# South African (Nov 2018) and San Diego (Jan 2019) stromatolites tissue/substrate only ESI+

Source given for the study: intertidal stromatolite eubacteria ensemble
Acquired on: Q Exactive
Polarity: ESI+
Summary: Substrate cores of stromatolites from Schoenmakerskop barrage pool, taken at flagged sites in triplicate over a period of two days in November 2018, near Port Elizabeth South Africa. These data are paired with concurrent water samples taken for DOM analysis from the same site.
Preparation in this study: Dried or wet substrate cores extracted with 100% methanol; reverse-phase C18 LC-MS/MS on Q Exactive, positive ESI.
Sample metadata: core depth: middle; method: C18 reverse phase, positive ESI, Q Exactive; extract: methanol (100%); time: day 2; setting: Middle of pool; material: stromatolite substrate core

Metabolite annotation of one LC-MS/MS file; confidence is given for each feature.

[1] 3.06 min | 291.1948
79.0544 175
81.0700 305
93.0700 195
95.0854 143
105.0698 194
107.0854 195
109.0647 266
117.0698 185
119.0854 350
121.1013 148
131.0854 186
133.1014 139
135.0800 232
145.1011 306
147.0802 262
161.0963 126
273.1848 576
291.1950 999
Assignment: Ion formula C18H27O3+; adduct and structure open. Confidence 1.00.
Peaks: 79.0544 C6H7+; 81.0700 C6H9+; 93.0700 C7H9+; 95.0854 C7H11+; 105.0698 C8H9+; 107.0854 C8H11+; 109.0647 C7H9O+; 117.0698 C9H9+; 119.0854 C9H11+; 131.0854 C10H11+; 133.1014 C10H13+; 135.0800 C9H11O+; 145.1011 C11H13+; 147.0802 C10H11O+; 161.0963 C11H13O+; 273.1848 C18H25O2+; 291.1950 C18H27O3+ (precursor)

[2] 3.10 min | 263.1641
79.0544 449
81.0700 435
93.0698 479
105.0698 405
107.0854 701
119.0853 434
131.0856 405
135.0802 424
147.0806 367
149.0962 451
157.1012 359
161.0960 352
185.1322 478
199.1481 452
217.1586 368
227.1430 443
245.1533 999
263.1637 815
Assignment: Ion formula C16H23O3+; adduct and structure open. Confidence 1.00.
Peaks: 79.0544 C6H7+; 81.0700 C6H9+; 93.0698 C7H9+; 105.0698 C8H9+; 107.0854 C8H11+; 119.0853 C9H11+; 131.0856 C10H11+; 135.0802 C9H11O+; 147.0806 C10H11O+; 149.0962 C10H13O+; 157.1012 C12H13+; 161.0960 C11H13O+; 185.1322 C14H17+; 199.1481 C15H19+; 217.1586 C15H21O+; 227.1430 C16H19O+; 245.1533 C16H21O2+; 263.1637 C16H23O3+ (precursor)

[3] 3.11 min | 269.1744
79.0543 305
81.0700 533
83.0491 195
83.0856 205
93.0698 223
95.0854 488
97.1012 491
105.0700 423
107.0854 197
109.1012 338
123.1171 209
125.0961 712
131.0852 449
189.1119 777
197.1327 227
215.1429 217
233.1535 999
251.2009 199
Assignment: Ion formula C15H25O4+; adduct and structure open. Confidence 1.00.
Candidates for C15H24O4 [M+H]+, with the chance of each: C#CCCCCOC(=O)CCCCCCCC(=O)O (in silico): 10%; none of these: 90%
Peaks: 79.0543 C6H7+; 81.0700 C6H9+; 83.0491 C5H7O+; 83.0856 C6H11+; 93.0698 C7H9+; 95.0854 C7H11+; 97.1012 C7H13+; 105.0700 C8H9+; 107.0854 C8H11+; 109.1012 C8H13+; 123.1171 C9H15+; 125.0961 C8H13O+; 131.0852 C10H11+; 189.1119 C9H17O4+; 197.1327 C15H17+; 215.1429 C15H19O+; 233.1535 C15H21O2+

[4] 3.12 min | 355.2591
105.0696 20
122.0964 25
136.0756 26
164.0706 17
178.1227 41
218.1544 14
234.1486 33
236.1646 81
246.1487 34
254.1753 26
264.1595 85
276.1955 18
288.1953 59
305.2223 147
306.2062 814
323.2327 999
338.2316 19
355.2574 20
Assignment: Ion formula C19H35N2O4+; adduct and structure open. Confidence 0.92.
Peaks: 178.1227 C11H16NO+; 236.1646 C14H22NO2+; 288.1953 C18H26NO2+; 305.2223 C18H29N2O2+; 306.2062 C18H28NO3+; 323.2327 C18H31N2O3+; 355.2574 C19H35N2O4+ (precursor)

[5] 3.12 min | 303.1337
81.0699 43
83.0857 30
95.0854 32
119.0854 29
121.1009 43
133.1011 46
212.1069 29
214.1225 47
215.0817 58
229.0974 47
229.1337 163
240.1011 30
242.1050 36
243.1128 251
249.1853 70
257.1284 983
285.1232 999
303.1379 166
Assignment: Ion formula C16H19N2O4+; adduct and structure open. Confidence 1.00.
Peaks: 81.0699 C6H9+; 133.1011 C10H13+; 214.1225 C14H16NO+; 215.0817 C12H11N2O2+; 229.0974 C13H13N2O2+; 229.1337 C14H17N2O+; 243.1128 C14H15N2O2+; 257.1284 C15H17N2O2+; 285.1232 C16H17N2O3+

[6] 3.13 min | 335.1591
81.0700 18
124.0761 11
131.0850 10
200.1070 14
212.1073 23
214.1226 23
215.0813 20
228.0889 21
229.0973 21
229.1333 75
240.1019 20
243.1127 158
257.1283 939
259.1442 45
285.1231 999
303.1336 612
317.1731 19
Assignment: Likely formula C17H22N2O5 ([M+H]+, ion C17H23N2O5+). Confidence 0.93.
Peaks: 229.1333 C14H17N2O+; 243.1127 C14H15N2O2+; 257.1283 C15H17N2O2+; 259.1442 C15H19N2O2+; 285.1231 C16H17N2O3+; 303.1336 C16H19N2O4+

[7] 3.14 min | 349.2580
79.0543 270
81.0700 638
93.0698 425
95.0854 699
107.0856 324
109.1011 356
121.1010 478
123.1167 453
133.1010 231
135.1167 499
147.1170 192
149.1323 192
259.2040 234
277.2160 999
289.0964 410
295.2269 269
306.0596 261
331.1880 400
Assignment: Likely formula C18H36O6 ([M+H]+, ion C18H37O6+). Confidence 0.94.
Candidates for C18H36O6 [M+H]+, with the chance of each: 9,10,12,13-Tetrahydroxyoctadecanoic acid, CCCCCC(O)C(O)CC(O)C(O)CCCCCCCC(=O)O: 19%; O=C(O)CCCCCCCC(O)CCC(O)C(O)CCCCCO (in silico): 5%; none of these: 76%
Peaks: 79.0543 C6H7+; 81.0700 C6H9+; 93.0698 C7H9+; 95.0854 C7H11+; 107.0856 C8H11+; 109.1011 C8H13+; 123.1167 C9H15+; 133.1010 C10H13+; 135.1167 C10H15+; 147.1170 C11H15+; 149.1323 C11H17+; 277.2160 C18H29O2+; 295.2269 C18H31O3+

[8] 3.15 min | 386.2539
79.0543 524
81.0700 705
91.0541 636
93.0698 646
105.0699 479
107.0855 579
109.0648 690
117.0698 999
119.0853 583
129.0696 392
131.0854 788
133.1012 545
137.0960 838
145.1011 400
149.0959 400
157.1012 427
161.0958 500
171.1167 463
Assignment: Likely formula C20H32O6 ([M+NH4]+, ion C20H36NO6+). Confidence 0.99.
Peaks: 79.0543 C6H7+; 81.0700 C6H9+; 91.0541 C7H7+; 93.0698 C7H9+; 105.0699 C8H9+; 107.0855 C8H11+; 109.0648 C7H9O+; 117.0698 C9H9+; 119.0853 C9H11+; 129.0696 C10H9+; 131.0854 C10H11+; 133.1012 C10H13+; 137.0960 C9H13O+; 145.1011 C11H13+; 149.0959 C10H13O+; 157.1012 C12H13+; 161.0958 C11H13O+; 171.1167 C13H15+

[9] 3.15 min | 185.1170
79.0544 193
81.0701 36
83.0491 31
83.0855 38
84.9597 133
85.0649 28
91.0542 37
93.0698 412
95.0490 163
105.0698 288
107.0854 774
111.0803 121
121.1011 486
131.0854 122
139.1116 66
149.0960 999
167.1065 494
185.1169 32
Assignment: Likely formula C10H16O3 ([M+H]+, ion C10H17O3+). Confidence 0.92.
Candidates for C10H16O3 [M+H]+, with the chance of each: 3-isopropenyl-6-oxoheptanoic acid, C=C(C)C(CCC(C)=O)CC(=O)O: 15%; CC(=O)CCCCC1CCC(=O)O1 (in silico): 8%; none of these: 77%
Peaks: 79.0544 C6H7+; 93.0698 C7H9+; 95.0490 C6H7O+; 105.0698 C8H9+; 107.0854 C8H11+; 111.0803 C7H11O+; 131.0854 C10H11+; 139.1116 C9H15O+; 149.0960 C10H13O+; 167.1065 C10H15O2+; 185.1169 C10H17O3+ (precursor)

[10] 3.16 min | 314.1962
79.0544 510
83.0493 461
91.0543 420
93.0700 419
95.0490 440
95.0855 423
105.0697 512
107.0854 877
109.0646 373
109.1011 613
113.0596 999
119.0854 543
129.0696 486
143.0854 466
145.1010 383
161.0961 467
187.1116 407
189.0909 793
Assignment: Likely formula C16H24O5 ([M+NH4]+, ion C16H28NO5+). Confidence 0.95.
Peaks: 79.0544 C6H7+; 83.0493 C5H7O+; 91.0543 C7H7+; 93.0700 C7H9+; 95.0490 C6H7O+; 95.0855 C7H11+; 105.0697 C8H9+; 107.0854 C8H11+; 109.0646 C7H9O+; 109.1011 C8H13+; 113.0596 C6H9O2+; 119.0854 C9H11+; 129.0696 C10H9+; 143.0854 C11H11+; 145.1010 C11H13+; 161.0961 C11H13O+; 187.1116 C13H15O+

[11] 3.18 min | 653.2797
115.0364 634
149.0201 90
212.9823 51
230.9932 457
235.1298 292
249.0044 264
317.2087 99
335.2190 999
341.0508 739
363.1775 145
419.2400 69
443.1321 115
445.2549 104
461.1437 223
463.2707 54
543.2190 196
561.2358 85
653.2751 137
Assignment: Unknown.

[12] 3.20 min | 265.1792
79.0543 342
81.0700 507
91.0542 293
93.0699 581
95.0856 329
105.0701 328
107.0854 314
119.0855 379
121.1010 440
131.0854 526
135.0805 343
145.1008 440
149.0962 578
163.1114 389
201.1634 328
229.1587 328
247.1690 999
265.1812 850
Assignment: Ion formula C16H25O3+; adduct and structure open. Confidence 1.00.
Peaks: 79.0543 C6H7+; 81.0700 C6H9+; 91.0542 C7H7+; 93.0699 C7H9+; 95.0856 C7H11+; 105.0701 C8H9+; 107.0854 C8H11+; 119.0855 C9H11+; 131.0854 C10H11+; 135.0805 C9H11O+; 145.1008 C11H13+; 149.0962 C10H13O+; 163.1114 C11H15O+; 201.1634 C15H21+; 229.1587 C16H21O+; 247.1690 C16H23O2+; 265.1812 C16H25O3+ (precursor)

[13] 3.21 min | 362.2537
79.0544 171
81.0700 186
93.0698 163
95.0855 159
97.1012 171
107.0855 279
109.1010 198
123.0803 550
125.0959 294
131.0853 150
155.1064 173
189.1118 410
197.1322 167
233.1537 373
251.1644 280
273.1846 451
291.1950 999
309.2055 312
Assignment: Likely formula C18H32O6 ([M+NH4]+, ion C18H36NO6+). Confidence 0.99.
Candidates for C18H32O6 [M+NH4]+, with the chance of each: FA 18:2+4O, CCC(O)C1CC(O)C(C=CC(O)CCCCCCCC(=O)O)O1: 6%; delta14-10-PhytoF, CCC(O)C=CC1OC(C(O)CCCCCCCC(=O)O)CC1O: 5%; delta14-9-PhytoF, CCC(O)C=CC(O)C1CC(O)C(CCCCCCCC(=O)O)O1: 4%; delta10-13-PhytoF, CCC1OC(C(O)C=CC(O)CCCCCCCC(=O)O)CC1O: 3%; none of these: 82%
Peaks: 79.0544 C6H7+; 81.0700 C6H9+; 93.0698 C7H9+; 95.0855 C7H11+; 97.1012 C7H13+; 107.0855 C8H11+; 109.1010 C8H13+; 123.0803 C8H11O+; 125.0959 C8H13O+; 131.0853 C10H11+; 155.1064 C9H15O2+; 189.1118 C9H17O4+; 197.1322 C15H17+; 233.1537 C15H21O2+; 251.1644 C15H23O3+; 273.1846 C18H25O2+; 291.1950 C18H27O3+; 309.2055 C18H29O4+

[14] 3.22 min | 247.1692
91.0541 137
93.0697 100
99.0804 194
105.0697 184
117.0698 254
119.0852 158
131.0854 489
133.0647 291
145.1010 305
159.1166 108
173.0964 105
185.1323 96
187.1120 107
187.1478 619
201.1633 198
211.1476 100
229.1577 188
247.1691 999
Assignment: Ion formula C16H23O2+; adduct and structure open. Confidence 1.00.
Peaks: 91.0541 C7H7+; 93.0697 C7H9+; 99.0804 C6H11O+; 105.0697 C8H9+; 117.0698 C9H9+; 119.0852 C9H11+; 131.0854 C10H11+; 133.0647 C9H9O+; 145.1010 C11H13+; 159.1166 C12H15+; 173.0964 C12H13O+; 185.1323 C14H17+; 187.1120 C13H15O+; 187.1478 C14H19+; 201.1633 C15H21+; 211.1476 C16H19+; 229.1577 C16H21O+; 247.1691 C16H23O2+ (precursor)

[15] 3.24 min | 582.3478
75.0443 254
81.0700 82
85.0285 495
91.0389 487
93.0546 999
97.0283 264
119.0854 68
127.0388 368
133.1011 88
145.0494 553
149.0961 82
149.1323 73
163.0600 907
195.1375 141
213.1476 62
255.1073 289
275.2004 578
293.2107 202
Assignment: Likely formula C27H48O12 ([M+NH4]+, ion C27H52NO12+). Confidence 0.94.
Peaks: 75.0443 C3H7O2+; 81.0700 C6H9+; 85.0285 C4H5O2+; 91.0389 C3H7O3+; 93.0546 C3H9O3+; 97.0283 C5H5O2+; 119.0854 C9H11+; 127.0388 C6H7O3+; 133.1011 C10H13+; 145.0494 C6H9O4+; 149.0961 C10H13O+; 149.1323 C11H17+; 163.0600 C6H11O5+; 195.1375 C12H19O2+; 213.1476 C12H21O3+; 255.1073 C9H19O8+; 275.2004 C18H27O2+; 293.2107 C18H29O3+

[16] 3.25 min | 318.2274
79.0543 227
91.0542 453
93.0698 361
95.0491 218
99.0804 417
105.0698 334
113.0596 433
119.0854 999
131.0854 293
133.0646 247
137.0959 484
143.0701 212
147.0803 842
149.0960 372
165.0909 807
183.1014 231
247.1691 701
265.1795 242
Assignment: Likely formula C16H28O5 ([M+NH4]+, ion C16H32NO5+). Confidence 0.99.
Peaks: 79.0543 C6H7+; 91.0542 C7H7+; 93.0698 C7H9+; 95.0491 C6H7O+; 99.0804 C6H11O+; 105.0698 C8H9+; 113.0596 C6H9O2+; 119.0854 C9H11+; 131.0854 C10H11+; 133.0646 C9H9O+; 137.0959 C9H13O+; 143.0701 C7H11O3+; 147.0803 C10H11O+; 149.0960 C10H13O+; 165.0909 C10H13O2+; 247.1691 C16H23O2+; 265.1795 C16H25O3+

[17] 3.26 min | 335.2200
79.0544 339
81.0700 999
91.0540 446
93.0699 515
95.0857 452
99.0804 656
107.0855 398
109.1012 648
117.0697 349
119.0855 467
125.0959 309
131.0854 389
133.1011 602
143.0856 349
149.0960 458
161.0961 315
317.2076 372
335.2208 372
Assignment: Best ion formula, uncertain: C20H31O4+. Another ion of the same compound would help confirm this. Confidence 0.86.
Peaks: 79.0544 C6H7+; 81.0700 C6H9+; 91.0540 C7H7+; 93.0699 C7H9+; 95.0857 C7H11+; 99.0804 C6H11O+; 107.0855 C8H11+; 109.1012 C8H13+; 117.0697 C9H9+; 119.0855 C9H11+; 125.0959 C8H13O+; 131.0854 C10H11+; 133.1011 C10H13+; 143.0856 C11H11+; 149.0960 C10H13O+; 161.0961 C11H13O+; 335.2208 C20H31O4+ (precursor)

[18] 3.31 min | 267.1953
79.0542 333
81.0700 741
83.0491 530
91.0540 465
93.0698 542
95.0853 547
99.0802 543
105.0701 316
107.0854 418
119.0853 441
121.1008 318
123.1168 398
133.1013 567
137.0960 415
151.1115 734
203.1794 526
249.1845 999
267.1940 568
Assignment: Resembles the [M+H-2H2O]+ spectrum of FA 18:2;O3 (m/z 293.2111); the precursor differs by -C2H2. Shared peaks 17, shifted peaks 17. Ion formula C16H27O3+. The scaffold is a hypothesis.
Peaks: 79.0542 C6H7+; 81.0700 C6H9+; 83.0491 C5H7O+; 91.0540 C7H7+; 93.0698 C7H9+; 95.0853 C7H11+; 99.0802 C6H11O+; 105.0701 C8H9+; 107.0854 C8H11+; 119.0853 C9H11+; 123.1168 C9H15+; 133.1013 C10H13+; 137.0960 C9H13O+; 151.1115 C10H15O+; 203.1794 C15H23+; 249.1845 C16H25O2+; 267.1940 C16H27O3+ (precursor)

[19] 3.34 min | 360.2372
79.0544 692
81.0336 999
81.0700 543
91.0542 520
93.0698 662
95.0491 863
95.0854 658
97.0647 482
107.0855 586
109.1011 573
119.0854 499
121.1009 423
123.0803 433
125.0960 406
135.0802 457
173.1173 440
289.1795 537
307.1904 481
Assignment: Likely formula C18H30O6 ([M+NH4]+, ion C18H34NO6+). Confidence 0.99.
Peaks: 79.0544 C6H7+; 81.0336 C5H5O+; 81.0700 C6H9+; 91.0542 C7H7+; 93.0698 C7H9+; 95.0491 C6H7O+; 95.0854 C7H11+; 97.0647 C6H9O+; 107.0855 C8H11+; 109.1011 C8H13+; 119.0854 C9H11+; 123.0803 C8H11O+; 125.0960 C8H13O+; 135.0802 C9H11O+; 173.1173 C9H17O3+; 289.1795 C18H25O3+; 307.1904 C18H27O4+

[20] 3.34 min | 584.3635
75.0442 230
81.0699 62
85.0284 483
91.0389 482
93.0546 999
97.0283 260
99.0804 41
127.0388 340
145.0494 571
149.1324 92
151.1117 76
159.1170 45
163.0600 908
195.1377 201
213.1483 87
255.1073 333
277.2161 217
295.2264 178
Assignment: Likely formula C27H50O12 ([M+NH4]+, ion C27H54NO12+). Confidence 0.98.
Peaks: 75.0442 C3H7O2+; 81.0699 C6H9+; 85.0284 C4H5O2+; 91.0389 C3H7O3+; 93.0546 C3H9O3+; 97.0283 C5H5O2+; 99.0804 C6H11O+; 127.0388 C6H7O3+; 145.0494 C6H9O4+; 149.1324 C11H17+; 151.1117 C10H15O+; 159.1170 C12H15+; 163.0600 C6H11O5+; 195.1377 C12H19O2+; 213.1483 C12H21O3+; 255.1073 C9H19O8+; 277.2161 C18H29O2+; 295.2264 C18H31O3+

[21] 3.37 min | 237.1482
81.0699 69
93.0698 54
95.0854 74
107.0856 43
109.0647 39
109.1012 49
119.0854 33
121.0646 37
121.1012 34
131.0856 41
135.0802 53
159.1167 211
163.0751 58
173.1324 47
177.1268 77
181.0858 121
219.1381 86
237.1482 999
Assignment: Likely formula C14H20O3 ([M+H]+, ion C14H21O3+). Confidence 0.89.
Peaks: 81.0699 C6H9+; 93.0698 C7H9+; 95.0854 C7H11+; 107.0856 C8H11+; 109.0647 C7H9O+; 109.1012 C8H13+; 119.0854 C9H11+; 121.0646 C8H9O+; 131.0856 C10H11+; 135.0802 C9H11O+; 159.1167 C12H15+; 163.0751 C10H11O2+; 173.1324 C13H17+; 177.1268 C12H17O+; 181.0858 C10H13O3+; 219.1381 C14H19O2+; 237.1482 C14H21O3+ (precursor)

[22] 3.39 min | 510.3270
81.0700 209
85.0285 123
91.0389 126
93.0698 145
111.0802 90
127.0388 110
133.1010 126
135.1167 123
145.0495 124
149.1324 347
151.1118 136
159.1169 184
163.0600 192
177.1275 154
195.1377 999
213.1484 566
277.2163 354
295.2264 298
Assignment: Likely formula C24H44O10 ([M+NH4]+, ion C24H48NO10+). Confidence 0.97.
Peaks: 81.0700 C6H9+; 85.0285 C4H5O2+; 91.0389 C3H7O3+; 93.0698 C7H9+; 111.0802 C7H11O+; 127.0388 C6H7O3+; 133.1010 C10H13+; 135.1167 C10H15+; 145.0495 C6H9O4+; 149.1324 C11H17+; 151.1118 C10H15O+; 159.1169 C12H15+; 163.0600 C6H11O5+; 177.1275 C12H17O+; 195.1377 C12H19O2+; 213.1484 C12H21O3+; 277.2163 C18H29O2+

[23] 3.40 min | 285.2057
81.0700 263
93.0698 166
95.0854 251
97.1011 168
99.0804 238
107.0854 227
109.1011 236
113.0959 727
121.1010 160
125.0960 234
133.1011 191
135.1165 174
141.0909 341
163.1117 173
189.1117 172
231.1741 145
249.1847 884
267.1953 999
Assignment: Likely formula C16H28O4 ([M+H]+, ion C16H29O4+). Confidence 0.73.
Peaks: 81.0700 C6H9+; 93.0698 C7H9+; 95.0854 C7H11+; 97.1011 C7H13+; 99.0804 C6H11O+; 107.0854 C8H11+; 109.1011 C8H13+; 113.0959 C7H13O+; 125.0960 C8H13O+; 133.1011 C10H13+; 135.1165 C10H15+; 141.0909 C8H13O2+; 189.1117 C9H17O4+; 231.1741 C16H23O+; 249.1847 C16H25O2+; 267.1953 C16H27O3+

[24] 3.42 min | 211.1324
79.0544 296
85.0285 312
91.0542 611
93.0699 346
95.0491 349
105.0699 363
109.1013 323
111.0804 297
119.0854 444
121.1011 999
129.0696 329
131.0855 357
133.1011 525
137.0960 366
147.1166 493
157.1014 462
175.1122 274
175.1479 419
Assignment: Ion formula C12H19O3+; adduct and structure open. Confidence 1.00.
Peaks: 79.0544 C6H7+; 85.0285 C4H5O2+; 91.0542 C7H7+; 93.0699 C7H9+; 95.0491 C6H7O+; 105.0699 C8H9+; 109.1013 C8H13+; 111.0804 C7H11O+; 119.0854 C9H11+; 129.0696 C10H9+; 131.0855 C10H11+; 133.1011 C10H13+; 137.0960 C9H13O+; 147.1166 C11H15+; 157.1014 C12H13+; 175.1122 C12H15O+

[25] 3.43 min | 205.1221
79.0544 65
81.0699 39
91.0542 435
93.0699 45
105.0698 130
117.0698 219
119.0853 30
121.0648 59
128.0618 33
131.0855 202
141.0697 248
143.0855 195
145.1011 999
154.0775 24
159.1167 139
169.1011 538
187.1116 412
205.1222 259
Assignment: Ion formula C13H17O2+; adduct and structure open. Confidence 0.99.
Peaks: 79.0544 C6H7+; 91.0542 C7H7+; 93.0699 C7H9+; 105.0698 C8H9+; 117.0698 C9H9+; 121.0648 C8H9O+; 131.0855 C10H11+; 141.0697 C11H9+; 143.0855 C11H11+; 145.1011 C11H13+; 159.1167 C12H15+; 169.1011 C13H13+; 187.1116 C13H15O+; 205.1222 C13H17O2+ (precursor)

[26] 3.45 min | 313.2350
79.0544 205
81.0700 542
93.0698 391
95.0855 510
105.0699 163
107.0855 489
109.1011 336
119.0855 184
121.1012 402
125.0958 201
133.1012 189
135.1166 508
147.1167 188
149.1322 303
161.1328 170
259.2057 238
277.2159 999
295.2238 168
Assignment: Ion formula C18H33O4+; adduct and structure open. Confidence 1.00.
Peaks: 79.0544 C6H7+; 81.0700 C6H9+; 93.0698 C7H9+; 95.0855 C7H11+; 105.0699 C8H9+; 107.0855 C8H11+; 109.1011 C8H13+; 119.0855 C9H11+; 125.0958 C8H13O+; 133.1012 C10H13+; 135.1166 C10H15+; 147.1167 C11H15+; 149.1322 C11H17+; 161.1328 C12H17+; 259.2057 C18H27O+; 277.2159 C18H29O2+

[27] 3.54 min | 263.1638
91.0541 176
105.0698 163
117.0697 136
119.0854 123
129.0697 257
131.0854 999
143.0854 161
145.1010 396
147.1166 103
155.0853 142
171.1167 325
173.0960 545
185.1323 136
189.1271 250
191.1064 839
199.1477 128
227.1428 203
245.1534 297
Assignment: Ion formula C16H23O3+; adduct and structure open. Confidence 1.00.
Candidates for C16H24O4 [M+H-H2O]+, with the chance of each: CCC(=O)C=CC1CCC(O)C1CC=CCCC(=O)O: 10%; none of these: 90%
Peaks: 91.0541 C7H7+; 105.0698 C8H9+; 117.0697 C9H9+; 119.0854 C9H11+; 129.0697 C10H9+; 131.0854 C10H11+; 143.0854 C11H11+; 145.1010 C11H13+; 147.1166 C11H15+; 171.1167 C13H15+; 173.0960 C12H13O+; 185.1323 C14H17+; 189.1271 C13H17O+; 191.1064 C12H15O2+; 199.1477 C15H19+; 227.1428 C16H19O+; 245.1534 C16H21O2+

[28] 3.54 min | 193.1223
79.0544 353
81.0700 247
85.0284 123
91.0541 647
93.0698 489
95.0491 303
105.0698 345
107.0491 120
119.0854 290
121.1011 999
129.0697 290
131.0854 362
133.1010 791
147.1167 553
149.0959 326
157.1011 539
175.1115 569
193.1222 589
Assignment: Ion formula C12H17O2+; adduct and structure open. Confidence 1.00.
Peaks: 79.0544 C6H7+; 81.0700 C6H9+; 85.0284 C4H5O2+; 91.0541 C7H7+; 93.0698 C7H9+; 95.0491 C6H7O+; 105.0698 C8H9+; 107.0491 C7H7O+; 119.0854 C9H11+; 129.0697 C10H9+; 131.0854 C10H11+; 133.1010 C10H13+; 147.1167 C11H15+; 149.0959 C10H13O+; 157.1011 C12H13+; 175.1115 C12H15O+; 193.1222 C12H17O2+ (precursor)

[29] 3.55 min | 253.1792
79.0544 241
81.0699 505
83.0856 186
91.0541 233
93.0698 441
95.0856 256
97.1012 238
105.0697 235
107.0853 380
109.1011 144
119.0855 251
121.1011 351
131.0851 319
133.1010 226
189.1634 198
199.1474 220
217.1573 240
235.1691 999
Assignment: Ion formula C15H25O3+; adduct and structure open. Confidence 1.00.
Peaks: 79.0544 C6H7+; 81.0699 C6H9+; 83.0856 C6H11+; 91.0541 C7H7+; 93.0698 C7H9+; 95.0856 C7H11+; 97.1012 C7H13+; 105.0697 C8H9+; 107.0853 C8H11+; 109.1011 C8H13+; 119.0855 C9H11+; 131.0851 C10H11+; 133.1010 C10H13+; 189.1634 C14H21+; 199.1474 C15H19+; 235.1691 C15H23O2+
